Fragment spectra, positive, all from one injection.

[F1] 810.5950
moz = 184.0726 height = 100 assignment = C5H15NO4P+; moz = 146.9809 height = 32; moz = 86.0957 height = 25 assignment = C5H12N+; moz = 124.9990 height = 9 assignment = C2H6O4P+; moz = 629.5389 height = 5
Annotation: Ion C46H85NO8P+, likely [M+H]+ of C46H84NO8P; structure open. Likely class: Glycerophospholipids. (p = 0.92). tR 17.1 min.

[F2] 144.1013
moz = 98.0956 height = 100 assignment = C6H12N+; moz = 88.0386 height = 98 assignment = C3H6NO2+; moz = 69.0693 height = 78 assignment = C5H9+; moz = 56.0491 height = 71 assignment = C3H6N+; moz = 98.0593 height = 54 assignment = C5H8NO+; moz = 70.0645 height = 45 assignment = C4H8N+; moz = 84.0437 height = 31 assignment = C4H6NO+; moz = 116.1061 height = 24 assignment = C6H14NO+; moz = 86.0956 height = 23 assignment = C5H12N+; moz = 55.0538 height = 16 assignment = C4H7+; moz = 115.0534 height = 15; moz = 86.0591 height = 15 assignment = C4H8NO+; moz = 129.9950 height = 14; moz = 144.1009 height = 12 assignment = C7H14NO2+ (precursor); moz = 68.0490 height = 12 assignment = C4H6N+; moz = 116.0612 height = 12; moz = 129.0688 height = 11; moz = 84.0803 height = 10 assignment = C5H10N+
Annotation: Composition C7H14NO2+; not identified further. (p = 0.99). tR 17.1 min.

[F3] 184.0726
moz = 86.0957 height = 100 assignment = C5H12N+; moz = 124.9990 height = 87 assignment = C2H6O4P+; moz = 184.0726 height = 53 assignment = C5H15NO4P+ (precursor); moz = 98.9834 height = 28 assignment = H4O4P+; moz = 60.0803 height = 21 assignment = C3H10N+; moz = 71.0724 height = 14; moz = 104.1062 height = 5 assignment = C5H14NO+
Annotation: Composition C5H15NO4P+; not identified further. May be an in-source fragment. (p = 1.00). tR 17.1 min.

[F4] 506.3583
moz = 506.3578 height = 100 assignment = C26H53NO6P+ (precursor); moz = 86.0959 height = 84 assignment = C5H12N+; moz = 163.0147 height = 28 assignment = C5H8O4P+; moz = 124.9992 height = 18 assignment = C2H6O4P+; moz = 447.2848 height = 14 assignment = C23H44O6P+; moz = 184.0724 height = 8 assignment = C5H15NO4P+; moz = 57.0696 height = 7 assignment = C4H9+; moz = 71.0725 height = 7; moz = 181.0253 height = 6 assignment = C5H10O5P+; moz = 71.0851 height = 6 assignment = C5H11+; moz = 95.0849 height = 3 assignment = C7H11+
Annotation: Composition C26H53NO6P+; not identified further. Likely class: Glycerophospholipids. (p = 1.00). tR 17.1 min.

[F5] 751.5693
moz = 146.9806 height = 100 assignment = C2H5NaO4P+; moz = 569.5079 height = 37; moz = 86.0956 height = 28 assignment = C5H12N+; moz = 693.4989 height = 11; moz = 628.5334 height = 10; moz = 95.0846 height = 7 assignment = C7H11+; moz = 81.0691 height = 6 assignment = C6H9+; moz = 568.5048 height = 6 assignment = C38H66NO2+; moz = 69.0692 height = 6 assignment = C5H9+; moz = 57.0694 height = 6 assignment = C4H9+; moz = 71.0847 height = 6 assignment = C5H11+; moz = 147.9841 height = 5; moz = 606.5535 height = 5; moz = 67.0536 height = 5 assignment = C5H7+
Annotation: [M+Na]+ of SM 36:2;O2, C41H81N2O6P. (p = 0.92). tR 17.1 min.

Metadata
Organism: Homo sapiens
MS platform: Orbitrap Fusion Lumos
Run details: extract: cold ethanol protein precipitation; material: plasma (NIST RM 8231 suite); method: C18 HSS T3, positive mode; group: suite 3 material B
Title: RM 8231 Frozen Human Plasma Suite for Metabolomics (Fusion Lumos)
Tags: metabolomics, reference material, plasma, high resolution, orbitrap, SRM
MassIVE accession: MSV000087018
